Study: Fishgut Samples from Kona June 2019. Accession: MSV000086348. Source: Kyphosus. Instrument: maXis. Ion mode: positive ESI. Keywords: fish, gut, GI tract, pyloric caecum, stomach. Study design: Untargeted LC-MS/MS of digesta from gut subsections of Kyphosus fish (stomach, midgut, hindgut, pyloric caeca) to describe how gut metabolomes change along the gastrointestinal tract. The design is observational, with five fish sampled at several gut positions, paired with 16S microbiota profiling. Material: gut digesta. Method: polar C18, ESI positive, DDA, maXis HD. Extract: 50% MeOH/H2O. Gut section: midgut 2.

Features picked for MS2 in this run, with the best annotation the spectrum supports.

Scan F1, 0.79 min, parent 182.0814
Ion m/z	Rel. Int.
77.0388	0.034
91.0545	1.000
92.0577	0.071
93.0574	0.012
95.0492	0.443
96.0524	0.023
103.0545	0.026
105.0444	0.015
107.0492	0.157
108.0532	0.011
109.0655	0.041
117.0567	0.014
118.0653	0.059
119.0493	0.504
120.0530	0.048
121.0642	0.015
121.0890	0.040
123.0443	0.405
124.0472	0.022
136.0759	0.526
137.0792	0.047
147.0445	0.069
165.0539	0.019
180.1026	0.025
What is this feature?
C9H11NO3, seen as [M+H]+. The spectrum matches Tyrosine, c1cc(O)ccc1CC(N)C(=O)O (MSI level 2). Class: Organic acids and derivatives > Carboxylic acids and derivatives.
Fragment ions: 77.0388 C6H5+ phenyl; 91.0545 C7H7+ benzyl/tropylium; 95.0492 C6H7O+ (piece *c1ccc(O)cc1); 103.0545 C8H7+ (CH5NO3 lost); 107.0492 C7H7O+ hydroxybenzyl; 109.0655 C7H9O+ (piece *Cc1ccc(O)cc1); 118.0653 C8H8N+ (CH2O2 + H2O lost); 119.0493 C8H7O+ (CH5NO2 lost); 121.0642 C8H9O+ (CH3NO2 lost); 123.0443 C7H7O2+ (C2H5NO lost); 136.0759 C8H10NO+ tyrosine immonium; 147.0445 C9H7O2+ (H2O + NH3 lost); 165.0539 C9H9O3+ (NH3 lost)

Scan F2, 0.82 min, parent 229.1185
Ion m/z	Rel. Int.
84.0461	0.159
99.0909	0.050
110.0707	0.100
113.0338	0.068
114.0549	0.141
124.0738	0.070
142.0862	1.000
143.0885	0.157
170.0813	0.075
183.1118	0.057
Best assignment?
Composition C10H17N2O4+; not identified further. This ion alone may not settle the call.
Fragment ions: 99.0909 C5H11N2+ (C5H6O4 lost); 113.0338 C4H5N2O2+ (C6H12O2 lost); 114.0549 C5H8NO2+ (C5H9NO2 lost); 142.0862 C7H12NO2+ (C3H5NO2 lost); 170.0813 C8H12NO3+ (C2H5NO lost)

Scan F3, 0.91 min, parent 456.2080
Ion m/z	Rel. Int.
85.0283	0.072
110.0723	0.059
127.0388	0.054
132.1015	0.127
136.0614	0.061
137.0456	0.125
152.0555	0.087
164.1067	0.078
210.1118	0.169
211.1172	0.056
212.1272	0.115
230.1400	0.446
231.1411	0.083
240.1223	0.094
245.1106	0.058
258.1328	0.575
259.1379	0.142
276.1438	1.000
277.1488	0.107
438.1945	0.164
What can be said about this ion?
Likely formula C18H33NO12 ([M+H]+, ion C18H34NO12+).
Ranked candidates for C18H33NO12 [M+H]+: CC(C)CC(NCC1(O)OCC(O)C(OC2OC(CO)C(O)C(O)C2O)C1O)C(=O)O, p=23%; CC(C)CC(NCC1(O)OC(CO)C(OC2OC(CO)C(O)C(O)C2O)C1O)C(=O)O, p=13%; other, p=64%
Fragment ions: 85.0283 C4H5O2+; 127.0388 C6H7O3+; 132.1015 C6H14NO2+; 136.0614 C4H10NO4+; 137.0456 C4H9O5+; 152.0555 C4H10NO5+; 164.1067 C10H14NO+; 210.1118 C11H16NO3+; 230.1400 C11H20NO4+; 240.1223 C12H18NO4+; 258.1328 C12H20NO5+ (C6H14O7 lost); 276.1438 C12H22NO6+ (C6H12O6 lost)

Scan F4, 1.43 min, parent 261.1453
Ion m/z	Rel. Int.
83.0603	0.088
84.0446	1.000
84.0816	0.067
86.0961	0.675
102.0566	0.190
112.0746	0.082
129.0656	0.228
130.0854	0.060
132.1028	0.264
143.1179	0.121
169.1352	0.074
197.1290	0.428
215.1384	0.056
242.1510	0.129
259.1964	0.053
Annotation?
Likely formula C11H20N2O5 ([M+H]+, ion C11H21N2O5+). Likely class: Carboxylic acids and derivatives.
Ranked candidates for C11H20N2O5 [M+H]+: Glu-Leu, CC(C)CC(NC(=O)C(N)CCC(=O)O)C(=O)O, p=50%; glutamylisoleucine, CCC(C)C(NC(=O)C(N)CCC(=O)O)C(=O)O, p=4%; other, p=46%
Fragment ions: 83.0603 C4H7N2+ (C7H14O5 lost); 84.0446 C4H6NO+ (C7H15NO4 lost); 84.0816 C5H10N+ (C6H11NO5 lost); 86.0961 C5H12N+ (C6H9NO5 lost); 129.0656 C5H9N2O2+ (C6H12O3 lost); 132.1028 C6H14NO2+ (C5H7NO3 lost); 143.1179 C7H15N2O+ (C4H6O4 lost); 197.1290 C10H17N2O2+ (CH2O2 + H2O lost); 215.1384 C10H19N2O3+ (CH2O2 lost)

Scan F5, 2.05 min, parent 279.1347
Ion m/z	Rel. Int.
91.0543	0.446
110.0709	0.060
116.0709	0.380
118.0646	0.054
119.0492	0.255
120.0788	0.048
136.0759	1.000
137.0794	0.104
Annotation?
[M+H]+ of C14H18N2O4: tyrosyl-proline, NC(Cc1ccc(O)cc1)C(=O)N1CCCC1C(=O)O, or an isomer much like it. Likely class: Carboxylic acids and derivatives.
Ranked candidates for C14H18N2O4 [M+H]+: tyrosyl-proline, NC(Cc1ccc(O)cc1)C(=O)N1CCCC1C(=O)O, p=95%; other, p=5%
Fragment ions: 91.0543 C7H7+ (C7H12N2O4 lost); 116.0709 C5H10NO2+ (C9H9NO2 lost); 118.0646 C8H8N+ (C6H11NO4 lost); 119.0492 C8H7O+ (C6H12N2O3 lost); 136.0759 C8H10NO+ (C6H9NO3 lost)

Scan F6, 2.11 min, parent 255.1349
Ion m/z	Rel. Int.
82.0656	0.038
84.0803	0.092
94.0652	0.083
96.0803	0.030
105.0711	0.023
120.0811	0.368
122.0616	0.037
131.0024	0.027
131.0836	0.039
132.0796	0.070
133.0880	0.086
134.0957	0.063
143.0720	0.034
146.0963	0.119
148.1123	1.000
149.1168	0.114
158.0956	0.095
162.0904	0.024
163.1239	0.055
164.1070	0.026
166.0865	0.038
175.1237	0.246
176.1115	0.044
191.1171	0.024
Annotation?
Likely formula C12H18N2O4 ([M+H]+, ion C12H19N2O4+).
Ranked candidates for C12H18N2O4 [M+H]+: pyrraline, NC(CCCCn1c(C=O)ccc1CO)C(=O)O, p=30%; other, p=70%
Fragment ions: 84.0803 C5H10N+ (C7H9NO4 lost); 94.0652 C6H8N+ (C6H11NO4 lost); 120.0811 C8H10N+ (C4H9NO4 lost); 134.0957 C9H12N+ (C3H7NO4 lost); 146.0963 C10H12N+ (C2H7NO4 lost); 148.1123 C10H14N+ (C2H5NO4 lost); 163.1239 C10H15N2+ (C2H4O4 lost); 175.1237 C11H15N2+ (CH4O4 lost)

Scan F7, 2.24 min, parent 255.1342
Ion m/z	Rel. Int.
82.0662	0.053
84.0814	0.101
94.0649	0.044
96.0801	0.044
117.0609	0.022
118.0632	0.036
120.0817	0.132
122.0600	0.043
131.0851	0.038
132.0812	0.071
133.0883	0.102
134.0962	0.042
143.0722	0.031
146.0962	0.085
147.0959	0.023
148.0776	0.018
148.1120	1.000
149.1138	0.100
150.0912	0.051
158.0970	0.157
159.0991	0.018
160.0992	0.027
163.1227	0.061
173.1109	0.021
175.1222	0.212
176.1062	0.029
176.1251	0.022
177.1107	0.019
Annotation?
Likely formula C12H18N2O4 ([M+H]+, ion C12H19N2O4+).
Ranked candidates for C12H18N2O4 [M+H]+: pyrraline, NC(CCCCn1c(C=O)ccc1CO)C(=O)O, p=30%; other, p=70%
Fragment ions: 82.0662 C5H8N+ (C7H11NO4 lost); 84.0814 C5H10N+ (C7H9NO4 lost); 94.0649 C6H8N+ (C6H11NO4 lost); 96.0801 C6H10N+ (C6H9NO4 lost); 120.0817 C8H10N+ (C4H9NO4 lost); 122.0600 C7H8NO+ (C5H11NO3 lost); 132.0812 C9H10N+ (C3H9NO4 lost); 133.0883 C9H11N+•; 134.0962 C9H12N+ (C3H7NO4 lost); 146.0962 C10H12N+ (C2H7NO4 lost); 148.1120 C10H14N+ (C2H5NO4 lost); 150.0912 C9H12NO+ (C3H7NO3 lost); 158.0970 C11H12N+ (CH7NO4 lost); 163.1227 C10H15N2+ (C2H4O4 lost)

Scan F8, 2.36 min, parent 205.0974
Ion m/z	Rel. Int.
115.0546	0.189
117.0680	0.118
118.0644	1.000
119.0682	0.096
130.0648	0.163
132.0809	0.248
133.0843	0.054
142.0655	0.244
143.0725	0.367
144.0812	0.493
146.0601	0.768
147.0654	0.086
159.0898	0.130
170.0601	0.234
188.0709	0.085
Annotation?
[M+H]+ of Tryptophan (C11H12N2O2); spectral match. NC(Cc1c[nH]c2ccccc12)C(=O)O. Belongs to Organoheterocyclic compounds > Indoles and derivatives.
Fragment ions: 115.0546 C9H7+ (C2H6N2O2 lost); 118.0644 C8H8N+ (piece *c1c[nH]c2ccccc12); 130.0648 C9H8N+ indolylmethyl (quinolinium); 132.0809 C9H10N+ (piece *Cc1c[nH]c2ccccc12); 142.0655 C10H8N+ (CH5NO2 lost); 143.0725 C10H9N+•; 144.0812 C10H10N+ (CH3NO2 lost); 146.0601 C9H8NO+ (C2H5NO lost); 170.0601 C11H8NO+ (H2O + NH3 lost); 188.0709 C11H10NO2+ (NH3 lost)
